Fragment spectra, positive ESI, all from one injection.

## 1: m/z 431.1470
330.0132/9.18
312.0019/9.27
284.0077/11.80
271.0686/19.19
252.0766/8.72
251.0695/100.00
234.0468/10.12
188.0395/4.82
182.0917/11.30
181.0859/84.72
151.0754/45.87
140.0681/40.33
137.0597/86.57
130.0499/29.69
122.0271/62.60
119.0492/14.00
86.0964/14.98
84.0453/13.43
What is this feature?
Ion C18H27N2O8S+, likely [M+H]+ of C18H26N2O8S; structure open. Likely class: Carboxylic acids and derivatives. RT 83 s.
Candidates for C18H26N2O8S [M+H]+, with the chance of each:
  0.11 COc1cc(C(CCO)SCC(NC(=O)CCC(N)C(=O)O)C(=O)O)ccc1O (in silico)
  0.89 something else
Fragment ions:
  271.0686 = C11H13NO7+•
  188.0395 = C3H10NO8+
  181.0859 = C10H13O3+
  151.0754 = C9H11O2+
  137.0597 = C8H9O2+
  130.0499 = C5H8NO3+
  122.0271 = C3H8NO2S+
  119.0492 = C8H7O+
  86.0964 = C5H12N+
  84.0453 = C4H6NO+

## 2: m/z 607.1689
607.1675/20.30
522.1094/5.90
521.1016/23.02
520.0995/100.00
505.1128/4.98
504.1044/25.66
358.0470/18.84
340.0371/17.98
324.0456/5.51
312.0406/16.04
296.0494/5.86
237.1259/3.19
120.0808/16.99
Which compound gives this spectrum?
Unknown. RT 87 s.

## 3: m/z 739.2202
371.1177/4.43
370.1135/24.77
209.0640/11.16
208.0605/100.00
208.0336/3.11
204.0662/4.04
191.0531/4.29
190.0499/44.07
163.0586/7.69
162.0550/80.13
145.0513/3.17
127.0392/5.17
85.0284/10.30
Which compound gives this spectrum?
Ion formula C32H39N2O18+; adduct and structure open. Likely class: Indoles and derivatives. RT 87 s.
Fragment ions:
  370.1135 = C16H20NO9+
  208.0605 = C10H10NO4+
  204.0662 = C11H10NO3+
  190.0499 = C10H8NO3+
  162.0550 = C9H8NO2+
  127.0392 = C6H7O3+
  85.0284 = C4H5O2+

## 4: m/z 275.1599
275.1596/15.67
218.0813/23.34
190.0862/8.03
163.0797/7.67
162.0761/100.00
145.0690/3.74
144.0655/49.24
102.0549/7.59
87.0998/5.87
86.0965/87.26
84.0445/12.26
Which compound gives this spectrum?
Ion C12H23N2O5+, likely [M+H]+ of C12H22N2O5; structure open. Likely class: Carboxylic acids and derivatives. RT 89 s.
Fragment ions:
  275.1596 = C12H23N2O5+ precursor
  190.0862 = C11H12NO2+
  162.0761 = C6H12NO4+
  144.0655 = C6H10NO3+
  102.0549 = C4H8NO2+
  86.0965 = C5H12N+
  84.0445 = C4H6NO+

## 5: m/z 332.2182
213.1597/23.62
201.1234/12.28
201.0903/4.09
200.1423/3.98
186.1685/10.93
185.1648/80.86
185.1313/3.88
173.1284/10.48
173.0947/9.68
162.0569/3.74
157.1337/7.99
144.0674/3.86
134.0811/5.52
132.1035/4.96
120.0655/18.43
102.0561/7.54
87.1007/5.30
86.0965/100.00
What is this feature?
Ion C15H30N3O5+, likely [M+H]+ of C15H29N3O5; structure open. RT 91 s.
Candidates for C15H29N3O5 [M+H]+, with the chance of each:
  0.07 Leu-Val-Thr, CC(C)CC(N)C(=O)NC(C(=O)NC(C(=O)O)C(C)O)C(C)C
  0.05 Val-Leu-Thr, CC(C)CC(NC(=O)C(N)C(C)C)C(=O)NC(C(=O)O)C(C)O
  0.04 Ile-Val-Thr, CCC(C)C(N)C(=O)NC(C(=O)NC(C(=O)O)C(C)O)C(C)C
  0.84 something else
Fragment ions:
  213.1597 = C11H21N2O2+
  201.1234 = C9H17N2O3+
  185.1648 = C10H21N2O+
  173.1284 = C8H17N2O2+
  157.1337 = C8H17N2O+
  134.0811 = C5H12NO3+
  120.0655 = C4H10NO3+
  102.0561 = C4H8NO2+
  86.0965 = C5H12N+

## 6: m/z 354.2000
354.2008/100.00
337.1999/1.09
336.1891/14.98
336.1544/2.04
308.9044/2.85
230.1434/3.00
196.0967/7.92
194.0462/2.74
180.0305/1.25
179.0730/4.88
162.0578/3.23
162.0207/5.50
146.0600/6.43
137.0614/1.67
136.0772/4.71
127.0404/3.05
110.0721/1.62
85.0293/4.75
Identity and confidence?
Ion C15H29N3NaO5+, likely [M+Na]+ of C15H29N3O5; structure open. This ion alone may not settle the call. RT 92 s.
Fragment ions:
  354.2008 = C15H29N3NaO5+ precursor
  336.1891 = C15H27N3NaO4+
  196.0967 = C10H14NO3+
  194.0462 = C9H8NO4+
  180.0305 = C8H6NO4+
  179.0730 = C13H9N+•
  146.0600 = C9H8NO+
  110.0721 = C5H8N3+
  85.0293 = C4H5O2+

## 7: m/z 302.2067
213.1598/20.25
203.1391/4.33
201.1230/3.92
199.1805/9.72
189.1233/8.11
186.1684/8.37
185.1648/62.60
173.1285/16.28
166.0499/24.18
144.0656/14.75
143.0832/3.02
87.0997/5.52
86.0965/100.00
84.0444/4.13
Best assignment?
Ion C14H28N3O4+, likely [M+H]+ of C14H27N3O4; structure open. Likely class: Polypeptides. RT 94 s.
Fragment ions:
  213.1598 = C11H21N2O2+
  203.1391 = C9H19N2O3+
  199.1805 = C11H23N2O+
  189.1233 = C8H17N2O3+
  185.1648 = C10H21N2O+
  173.1285 = C8H17N2O2+
  166.0499 = C8H8NO3+
  144.0656 = C6H10NO3+
  86.0965 = C5H12N+
  84.0444 = C4H6NO+

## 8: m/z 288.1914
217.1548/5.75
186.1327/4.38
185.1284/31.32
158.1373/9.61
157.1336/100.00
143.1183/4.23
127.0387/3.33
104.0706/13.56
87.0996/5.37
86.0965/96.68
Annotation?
Ion C13H26N3O4+, likely [M+H]+ of C13H25N3O4; structure open. Likely class: Polypeptides. RT 98 s.
Fragment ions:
  217.1548 = C10H21N2O3+
  185.1284 = C9H17N2O2+
  157.1336 = C8H17N2O+
  143.1183 = C7H15N2O+
  104.0706 = C4H10NO2+
  86.0965 = C5H12N+

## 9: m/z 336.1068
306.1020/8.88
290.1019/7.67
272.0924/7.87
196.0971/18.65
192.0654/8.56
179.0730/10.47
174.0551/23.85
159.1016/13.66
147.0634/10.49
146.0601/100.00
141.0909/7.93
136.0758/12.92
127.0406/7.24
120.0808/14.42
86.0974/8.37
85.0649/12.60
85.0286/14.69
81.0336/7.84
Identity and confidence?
Ion formula C16H18NO7+; adduct and structure open. RT 99 s.
Fragment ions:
  290.1019 = C15H16NO5+
  272.0924 = C15H14NO4+
  196.0971 = C10H14NO3+
  192.0654 = C10H10NO3+
  179.0730 = C13H9N+•
  174.0551 = C10H8NO2+
  146.0601 = C9H8NO+
  141.0909 = C8H13O2+
  136.0758 = C8H10NO+
  120.0808 = C8H10N+
  86.0974 = C5H12N+
  85.0649 = C5H9O+
  85.0286 = C4H5O2+
  81.0336 = C5H5O+

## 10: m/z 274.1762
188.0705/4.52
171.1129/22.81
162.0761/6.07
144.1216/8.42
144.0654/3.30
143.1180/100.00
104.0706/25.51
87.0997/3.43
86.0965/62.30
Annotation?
Ion C12H24N3O4+, likely [M+H]+ of C12H23N3O4; structure open. RT 100 s.
Fragment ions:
  171.1129 = C8H15N2O2+
  162.0761 = C6H12NO4+
  143.1180 = C7H15N2O+
  104.0706 = C4H10NO2+
  86.0965 = C5H12N+

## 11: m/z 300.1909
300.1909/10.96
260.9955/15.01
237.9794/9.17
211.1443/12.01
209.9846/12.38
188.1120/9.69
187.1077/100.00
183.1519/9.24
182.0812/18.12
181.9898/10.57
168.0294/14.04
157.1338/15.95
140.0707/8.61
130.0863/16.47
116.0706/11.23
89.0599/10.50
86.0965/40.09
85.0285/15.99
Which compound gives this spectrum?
Ion C14H26N3O4+, likely [M+H]+ of C14H25N3O4; structure open. RT 100 s.
Candidates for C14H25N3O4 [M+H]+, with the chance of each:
  0.21 Leu-Ala-Pro, CC(C)CC(N)C(=O)NC(C)C(=O)N1CCCC1C(=O)O
  0.14 Ile-Pro-Ala, CCC(C)C(N)C(=O)N1CCCC1C(=O)NC(C)C(=O)O
  0.08 Ile-Ala-Pro, CCC(C)C(N)C(=O)NC(C)C(=O)N1CCCC1C(=O)O
  0.08 Leu-Pro-Ala, CC(C)CC(N)C(=O)N1CCCC1C(=O)NC(C)C(=O)O
  0.49 something else
Fragment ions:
  300.1909 = C14H26N3O4+ precursor
  211.1443 = C11H19N2O2+
  187.1077 = C8H15N2O3+
  182.0812 = C9H12NO3+
  157.1338 = C8H17N2O+
  140.0707 = C7H10NO2+
  130.0863 = C6H12NO2+
  116.0706 = C5H10NO2+
  86.0965 = C5H12N+
  85.0285 = C4H5O2+

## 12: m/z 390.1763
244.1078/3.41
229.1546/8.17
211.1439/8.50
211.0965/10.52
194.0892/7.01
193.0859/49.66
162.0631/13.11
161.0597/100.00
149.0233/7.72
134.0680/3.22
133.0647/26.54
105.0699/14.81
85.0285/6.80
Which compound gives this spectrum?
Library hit: Syringin; C17H24O9; [M+NH4]+; COc1cc(C=CCO)cc(OC)c1OC1OC(CO)C(O)C(O)C1O. Regioisomers cannot be ruled out by MS2. Belongs to Organic oxygen compounds > Organooxygen compounds. RT 101 s.
Fragment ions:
  211.0965 = C11H15O4+
  193.0859 = C11H13O3+
  161.0597 = C10H9O2+
  133.0647 = C9H9O+
  105.0699 = C8H9+
  85.0285 = C4H5O2+

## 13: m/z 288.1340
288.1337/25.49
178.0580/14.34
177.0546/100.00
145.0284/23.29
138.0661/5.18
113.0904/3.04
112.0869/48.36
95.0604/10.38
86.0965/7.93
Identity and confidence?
Ion formula C15H18N3O3+; adduct and structure open. RT 104 s.
Fragment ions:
  288.1337 = C15H18N3O3+ precursor
  177.0546 = C10H9O3+
  145.0284 = C9H5O2+
  138.0661 = C6H8N3O+
  112.0869 = C5H10N3+
  95.0604 = C5H7N2+
  86.0965 = C5H12N+

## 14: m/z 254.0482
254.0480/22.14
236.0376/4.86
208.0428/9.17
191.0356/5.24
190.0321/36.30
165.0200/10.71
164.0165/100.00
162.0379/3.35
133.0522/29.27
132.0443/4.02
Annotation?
Ion C11H12NO4S+, likely [M+H]+ of C11H11NO4S; structure open. Likely class: Indoles and derivatives. RT 106 s.
Fragment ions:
  254.0480 = C11H12NO4S+ precursor
  236.0376 = C11H10NO3S+
  208.0428 = C10H10NO2S+
  190.0321 = C10H8NOS+
  164.0165 = C8H6NOS+
  133.0522 = C8H7NO+•
  132.0443 = C8H6NO+

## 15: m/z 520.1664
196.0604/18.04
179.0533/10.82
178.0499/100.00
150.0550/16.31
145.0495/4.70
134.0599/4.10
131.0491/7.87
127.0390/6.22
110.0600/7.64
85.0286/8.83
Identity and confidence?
Ion formula C21H30NO14+; adduct and structure open. RT 107 s.
Fragment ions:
  196.0604 = C9H10NO4+
  178.0499 = C9H8NO3+
  150.0550 = C8H8NO2+
  145.0495 = C6H9O4+
  134.0599 = C8H8NO+
  131.0491 = C9H7O+
  127.0390 = C6H7O3+
  110.0600 = C6H8NO+
  85.0286 = C4H5O2+

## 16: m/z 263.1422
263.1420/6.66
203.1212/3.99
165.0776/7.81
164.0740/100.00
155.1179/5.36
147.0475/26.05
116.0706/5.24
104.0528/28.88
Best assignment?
Ion C11H23N2O3S+, likely [M+H]+ of C11H22N2O3S; structure open. Likely class: Carboxylic acids and derivatives. RT 108 s.
Candidates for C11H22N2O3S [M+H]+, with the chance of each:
  0.19 COC(=O)C(CCSC)NC(=O)C(N)C(C)C (in silico)
  0.81 something else
Fragment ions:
  263.1420 = C11H23N2O3S+ precursor
  164.0740 = C6H14NO2S+
  155.1179 = C8H15N2O+
  147.0475 = C6H11O2S+
  116.0706 = C5H10NO2+
  104.0528 = C4H10NS+

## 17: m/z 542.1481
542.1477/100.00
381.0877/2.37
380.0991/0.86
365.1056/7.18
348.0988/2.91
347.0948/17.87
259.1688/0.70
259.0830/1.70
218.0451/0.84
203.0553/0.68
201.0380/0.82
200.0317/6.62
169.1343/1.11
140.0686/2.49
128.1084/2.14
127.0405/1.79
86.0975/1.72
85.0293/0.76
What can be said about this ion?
Ion C21H29NNaO14+, likely [M+Na]+ of C21H29NO14; structure open. RT 109 s.
Candidates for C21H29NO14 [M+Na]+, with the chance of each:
  0.15 COc1ccc2c(c1)OC(OC1OC(COC3OC(CO)C(O)C(O)C3O)C(O)C(O)C1O)C(=O)N2 (in silico)
  0.03 O=C1C(COC2OC(COC3OC(CO)C(O)C(O)C3O)C(O)C(O)C2O)Oc2ccccc2N1O (in silico)
  0.82 something else
Fragment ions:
  542.1477 = C21H29NNaO14+ precursor
  380.0991 = C17H18NO9+
  347.0948 = C12H20NaO10+
  259.0830 = C11H15O7+
  218.0451 = C11H8NO4+
  200.0317 = C9H7NNaO3+
  140.0686 = C5H11NNaO2+
  86.0975 = C5H12N+
  85.0293 = C4H5O2+

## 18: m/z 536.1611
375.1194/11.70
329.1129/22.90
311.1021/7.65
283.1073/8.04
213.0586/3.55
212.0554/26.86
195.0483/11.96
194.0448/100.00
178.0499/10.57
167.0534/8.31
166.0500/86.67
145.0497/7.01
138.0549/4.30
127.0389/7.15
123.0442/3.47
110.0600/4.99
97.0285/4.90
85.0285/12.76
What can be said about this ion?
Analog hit: DIMBOA + O-Hex | COc1ccc2c(c1)OC(OC1OC(CO)C(O)C(O)C1O)C(=O)N2O | [M+H]+ | delta +162.0528 | +C6H10O5. So [M+H]+ of C21H29NO15. Treat the relationship as a lead only. RT 110 s.
Fragment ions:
  329.1129 = C14H19NO8+•
  212.0554 = C9H10NO5+
  194.0448 = C9H8NO4+
  178.0499 = C9H8NO3+
  166.0500 = C8H8NO3+
  138.0549 = C7H8NO2+
  110.0600 = C6H8NO+
  85.0285 = C4H5O2+

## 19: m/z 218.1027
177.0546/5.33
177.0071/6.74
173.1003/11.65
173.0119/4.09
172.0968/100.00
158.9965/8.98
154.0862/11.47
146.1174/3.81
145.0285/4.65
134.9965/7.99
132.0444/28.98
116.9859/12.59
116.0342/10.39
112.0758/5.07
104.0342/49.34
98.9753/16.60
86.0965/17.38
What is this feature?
Ion C9H16NO5+, likely [M+H]+ of C9H15NO5; structure open. Likely class: Carboxylic acids and derivatives. RT 113 s.
Fragment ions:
  172.0968 = C8H14NO3+
  154.0862 = C8H12NO2+
  132.0444 = C8H6NO+
  116.0342 = C4H6NO3+
  112.0758 = C6H10NO+
  104.0342 = C3H6NO3+
  86.0965 = C5H12N+

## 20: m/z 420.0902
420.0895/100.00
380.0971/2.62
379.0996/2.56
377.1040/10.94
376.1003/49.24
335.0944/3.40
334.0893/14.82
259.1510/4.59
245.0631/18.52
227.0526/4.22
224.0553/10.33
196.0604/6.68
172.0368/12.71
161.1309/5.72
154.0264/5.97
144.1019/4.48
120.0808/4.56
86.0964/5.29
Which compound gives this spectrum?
Ion C17H19NNaO10+, likely [M+Na]+ of C17H19NO10; structure open. RT 114 s.
Candidates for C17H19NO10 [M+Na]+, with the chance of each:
  0.11 O=C(O)CC(=O)OCC1OC(OC2C(O)=Nc3ccccc32)C(O)C(O)C1O (in silico)
  0.11 O=C(O)CC(=O)OCC1OC(Oc2cc3cc[nH]c3cc2O)C(O)C(O)C1O
  0.78 something else
Fragment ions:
  420.0895 = C17H19NNaO10+ precursor
  376.1003 = C16H19NNaO8+
  334.0893 = C14H17NNaO7+
  245.0631 = C8H14NaO7+
  227.0526 = C8H12NaO6+
  224.0553 = C10H10NO5+
  196.0604 = C9H10NO4+
  172.0368 = C8H7NNaO2+
  154.0264 = C8H5NNaO+
  144.1019 = C7H14NO2+
  120.0808 = C8H10N+
  86.0964 = C5H12N+

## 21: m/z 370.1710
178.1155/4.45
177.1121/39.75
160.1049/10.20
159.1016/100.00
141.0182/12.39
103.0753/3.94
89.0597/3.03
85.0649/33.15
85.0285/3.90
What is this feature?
Ion C14H28NO10+, likely [M+NH4]+ of C14H24O10; structure open. RT 117 s.
Fragment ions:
  177.1121 = C8H17O4+
  159.1016 = C8H15O3+
  141.0182 = C6H5O4+
  85.0649 = C5H9O+

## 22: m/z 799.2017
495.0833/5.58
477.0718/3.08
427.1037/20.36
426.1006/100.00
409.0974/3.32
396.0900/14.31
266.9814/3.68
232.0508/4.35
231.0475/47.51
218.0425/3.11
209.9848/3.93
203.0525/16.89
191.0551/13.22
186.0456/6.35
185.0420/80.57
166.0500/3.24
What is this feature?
No annotation. RT 120 s.

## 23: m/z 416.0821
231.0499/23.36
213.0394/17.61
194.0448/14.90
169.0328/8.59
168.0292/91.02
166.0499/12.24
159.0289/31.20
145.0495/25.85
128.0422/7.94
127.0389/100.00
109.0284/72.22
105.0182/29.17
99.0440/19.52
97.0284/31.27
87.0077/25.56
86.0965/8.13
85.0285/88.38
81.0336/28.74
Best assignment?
Ion formula probably C16H18NO12+. RT 121 s.
Fragment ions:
  231.0499 = C9H11O7+
  213.0394 = C9H9O6+
  194.0448 = C9H8NO4+
  168.0292 = C7H6NO4+
  166.0499 = C8H8NO3+
  159.0289 = C6H7O5+
  145.0495 = C6H9O4+
  127.0389 = C6H7O3+
  109.0284 = C6H5O2+
  105.0182 = C3H5O4+
  99.0440 = C5H7O2+
  97.0284 = C5H5O2+
  87.0077 = C3H3O3+
  86.0965 = C5H12N+
  85.0285 = C4H5O2+
  81.0336 = C5H5O+

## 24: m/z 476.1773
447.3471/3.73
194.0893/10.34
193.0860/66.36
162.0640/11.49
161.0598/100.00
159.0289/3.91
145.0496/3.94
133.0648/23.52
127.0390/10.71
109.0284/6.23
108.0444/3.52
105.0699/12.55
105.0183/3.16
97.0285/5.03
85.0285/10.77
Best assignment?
Ion C20H30NO12+, likely [M+NH4]+ of C20H26O12; structure open. Likely class: Organooxygen compounds. RT 122 s.
Candidates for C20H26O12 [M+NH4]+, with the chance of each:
  0.20 COc1cc(C=CCO)cc(OC)c1OC1OC(COC(=O)CC(=O)O)C(O)C(O)C1O (in silico)
  0.80 something else
Fragment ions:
  193.0860 = C11H13O3+
  161.0598 = C10H9O2+
  133.0648 = C9H9O+
  127.0390 = C6H7O3+
  109.0284 = C6H5O2+
  105.0699 = C8H9+
  97.0285 = C5H5O2+
  85.0285 = C4H5O2+

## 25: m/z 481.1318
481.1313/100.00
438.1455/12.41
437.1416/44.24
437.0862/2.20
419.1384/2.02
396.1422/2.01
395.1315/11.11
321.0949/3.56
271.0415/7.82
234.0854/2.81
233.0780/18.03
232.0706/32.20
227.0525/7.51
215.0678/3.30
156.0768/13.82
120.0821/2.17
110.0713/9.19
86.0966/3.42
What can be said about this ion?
Ion C20H26NaO12+, likely [M+Na]+ of C20H26O12; structure open. Likely class: Organooxygen compounds. RT 122 s.
Candidates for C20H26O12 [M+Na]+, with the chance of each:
  0.19 COc1cc(C=CCO)cc(OC)c1OC1OC(COC(=O)CC(=O)O)C(O)C(O)C1O (in silico)
  0.81 something else
Fragment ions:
  481.1313 = C20H26NaO12+ precursor
  437.1416 = C19H26NaO10+
  395.1315 = C17H24NaO9+
  271.0415 = C9H12NaO8+
  233.0780 = C11H14NaO4+
  232.0706 = C11H13NaO4+•
  227.0525 = C8H12NaO6+
  215.0678 = C11H12NaO3+

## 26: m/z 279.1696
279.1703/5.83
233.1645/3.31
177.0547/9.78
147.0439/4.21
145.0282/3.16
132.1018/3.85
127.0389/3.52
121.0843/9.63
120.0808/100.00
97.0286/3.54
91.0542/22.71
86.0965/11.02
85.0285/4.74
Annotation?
C15H22N2O3, [M+H]+: H-Phe-Leu-OH or an isomer (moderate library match). C(C)(C)CC(NC(=O)C(N)Cc1ccccc1)C(=O)O Ambiguous: Phenylalanylisoleucine (CCC(C)C(NC(=O)C(N)Cc1ccccc1)C(=O)O) fits too. (Organic acids and derivatives > Carboxylic acids and derivatives). RT 123 s.
Fragment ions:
  279.1703 = C15H23N2O3+ precursor
  233.1645 = C14H21N2O+
  132.1018 = C6H14NO2+
  120.0808 = C8H10N+
  86.0965 = C5H12N+

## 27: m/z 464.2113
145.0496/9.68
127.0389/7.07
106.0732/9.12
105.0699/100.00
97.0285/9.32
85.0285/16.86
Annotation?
Ion C20H34NO11+, likely [M+NH4]+ of C20H30O11; structure open. Likely class: Organooxygen compounds. RT 123 s.
Candidates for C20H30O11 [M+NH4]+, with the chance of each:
  0.10 CC(OC1OC(COC2OC(CO)C(O)C(O)C2O)C(O)C(O)C1O)c1ccccc1
  0.90 something else
Fragment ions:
  145.0496 = C6H9O4+
  127.0389 = C6H7O3+
  105.0699 = C8H9+
  97.0285 = C5H5O2+
  85.0285 = C4H5O2+

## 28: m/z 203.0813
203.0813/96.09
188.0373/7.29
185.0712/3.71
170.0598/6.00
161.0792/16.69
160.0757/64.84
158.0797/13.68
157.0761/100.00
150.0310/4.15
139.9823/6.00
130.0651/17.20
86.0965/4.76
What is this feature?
Ion formula C11H11N2O2+; adduct and structure open. RT 124 s.
Fragment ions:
  203.0813 = C11H11N2O2+ precursor
  160.0757 = C10H10NO+
  157.0761 = C10H9N2+
  130.0651 = C9H8N+

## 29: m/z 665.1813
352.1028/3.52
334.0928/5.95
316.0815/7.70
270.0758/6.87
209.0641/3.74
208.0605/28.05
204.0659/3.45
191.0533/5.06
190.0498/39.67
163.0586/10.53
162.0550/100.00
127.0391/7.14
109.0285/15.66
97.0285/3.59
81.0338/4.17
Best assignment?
Unknown. RT 125 s.

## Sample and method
Organism: Zea mays with Bacillus subtilis
Instrument: Q-Exactive
Preparation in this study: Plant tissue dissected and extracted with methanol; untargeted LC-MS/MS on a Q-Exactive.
Treatment: Bacillus subtilis inoculation
Material: corn plant tissue
Extract: methanol
Dataset: Corn-Bacillus Interaction V
